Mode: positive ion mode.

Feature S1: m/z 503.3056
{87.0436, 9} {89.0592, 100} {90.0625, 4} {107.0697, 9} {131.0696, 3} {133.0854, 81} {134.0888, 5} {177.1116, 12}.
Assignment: C22H46O12, seen as [M+H]+. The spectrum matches undecaethylene glycol, C(O)COCCOCCOCCOCCOCCOCCOCCOCCOCCOCCO (MSI level 2). Eluted at 232 s.
Peak formulas, by exact mass: m/z 87.0436 C4H7O2+; m/z 89.0592 C4H9O2+; m/z 107.0697 C4H11O3+; m/z 131.0696 C6H11O3+; m/z 133.0854 C6H13O3+; m/z 177.1116 C8H17O4+

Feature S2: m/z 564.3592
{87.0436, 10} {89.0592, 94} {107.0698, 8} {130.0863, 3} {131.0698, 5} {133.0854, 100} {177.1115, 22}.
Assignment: C24H50O13, [M+NH4]+: dodecaethylene glycol or an isomer (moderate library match). OCCOCCOCCOCCOCCOCCOCCOCCOCCOCCOCCOCCO. Eluted at 241 s.
Peak formulas, by exact mass: m/z 87.0436 C4H7O2+; m/z 89.0592 C4H9O2+; m/z 131.0698 C6H11O3+; m/z 133.0854 C6H13O3+; m/z 177.1115 C8H17O4+

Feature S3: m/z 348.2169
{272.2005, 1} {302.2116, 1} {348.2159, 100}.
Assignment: Composition C20H30NO4+; not identified further. Estimated probability 1.00. Eluted at 245 s.
Peak formulas, by exact mass: m/z 272.2005 C18H26NO+ loss of C2H4O3; m/z 348.2159 C20H30NO4+ (precursor)

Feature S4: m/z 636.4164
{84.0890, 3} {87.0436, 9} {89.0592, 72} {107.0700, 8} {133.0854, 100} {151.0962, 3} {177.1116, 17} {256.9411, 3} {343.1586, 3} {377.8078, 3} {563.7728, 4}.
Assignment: C28H62NO14+; most likely C28H58O14 as [M+NH4]+. No structure assigned. Estimated probability 0.91. Eluted at 249 s.
Peak formulas, by exact mass: m/z 87.0436 C4H7O2+; m/z 89.0592 C4H9O2+; m/z 107.0700 C4H11O3+; m/z 133.0854 C6H13O3+; m/z 177.1116 C8H17O4+
Possible structures for C28H58O14 [M+NH4]+ (probability): CCOCCOCCOCCOCCOCCOCCOCCOCCOCCOCCOCCOCCOCCO, p=0.19; OCCOCCOCCOCCOCCOCCOCCCCOCCOCCOCCOCCOCCOCCO (in silico), p=0.13; none of these, p=0.68

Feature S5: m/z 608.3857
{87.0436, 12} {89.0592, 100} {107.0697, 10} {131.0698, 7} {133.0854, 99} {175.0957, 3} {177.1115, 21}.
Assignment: Level 3: C26H54O14 | [M+NH4]+ | HO-PEG13-OH or isomer | OCCOCCOCCOCCOCCOCCOCCOCCOCCOCCOCCOCCOCCO. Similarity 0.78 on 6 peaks. Eluted at 250 s.
Peak formulas, by exact mass: m/z 87.0436 C4H7O2+; m/z 89.0592 C4H9O2+; m/z 133.0854 C6H13O3+; m/z 177.1115 C8H17O4+

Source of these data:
Source given for the study: environmental samples
Mass spectrometer: LTQ Orbitrap Elite
Latitude and longitude as deposited: 32.58 N, 117.13 W
Material: seawater or river water
Extract: PPL solid-phase extraction
Site: Imperial Beach
Method: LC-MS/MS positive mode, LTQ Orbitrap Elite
Setting: surf zone
Dataset: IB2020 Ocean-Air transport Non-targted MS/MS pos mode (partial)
